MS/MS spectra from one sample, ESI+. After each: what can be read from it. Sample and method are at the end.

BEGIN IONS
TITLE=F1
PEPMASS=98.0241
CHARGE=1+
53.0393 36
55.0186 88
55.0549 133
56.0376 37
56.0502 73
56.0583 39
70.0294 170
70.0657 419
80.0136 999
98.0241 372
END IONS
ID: Ion formula C4H4NO2+; adduct and structure open. Confidence 1.00. tR 0.2 min.
Peaks:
  55.0186: C3H3O+ (HNCO lost)
  70.0294: C3H4NO+ (CO lost)
  80.0136: C4H2NO+ (H2O lost)
  98.0241: precursor

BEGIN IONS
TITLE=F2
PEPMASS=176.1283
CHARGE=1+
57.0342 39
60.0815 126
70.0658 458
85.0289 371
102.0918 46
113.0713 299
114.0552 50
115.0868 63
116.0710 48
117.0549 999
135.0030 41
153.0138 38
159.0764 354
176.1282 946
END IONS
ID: Ion formula C8H18NO3+; adduct and structure open. Confidence 0.95. tR 0.4 min.
Peaks:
  60.0815: C3H10N+
  70.0658: C4H8N+
  85.0289: C4H5O2+ (C4H13NO lost)
  102.0918: C5H12NO+ (C3H6O2 lost)
  114.0552: C5H8NO2+ (C3H10O lost)
  116.0710: C5H10NO2+ (C3H8O lost)
  117.0549: C5H9O3+ (C3H9N lost)
  176.1282: precursor

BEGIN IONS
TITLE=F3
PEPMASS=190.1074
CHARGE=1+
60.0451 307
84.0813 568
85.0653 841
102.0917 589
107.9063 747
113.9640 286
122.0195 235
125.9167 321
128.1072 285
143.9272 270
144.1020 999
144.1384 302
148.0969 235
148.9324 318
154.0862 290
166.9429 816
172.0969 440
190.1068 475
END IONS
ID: Ion formula C8H16NO4+; adduct and structure open. Confidence 1.00. tR 0.6 min.
Peaks:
  60.0451: C2H6NO+
  84.0813: C5H10N+
  85.0653: C5H9O+
  102.0917: C5H12NO+ (C3H4O3 lost)
  128.1072: C7H14NO+ (CH2O3 lost)
  144.1020: C7H14NO2+ (CH2O2 lost)
  148.0969: C6H14NO3+ (C2H2O lost)
  154.0862: C8H12NO2+ (2 H2O lost)
  172.0969: C8H14NO3+ (H2O lost)
  190.1068: precursor

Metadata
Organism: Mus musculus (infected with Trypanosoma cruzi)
Instrument: Q Exactive
Extract: methanol (100%)
Material: blood plasma
Method: polar C18, positive mode, Q Exactive
Latitude and longitude as deposited: 35.19 N, 97.44 W
Treatment: benznidazole
Health: acute Chagas disease
Data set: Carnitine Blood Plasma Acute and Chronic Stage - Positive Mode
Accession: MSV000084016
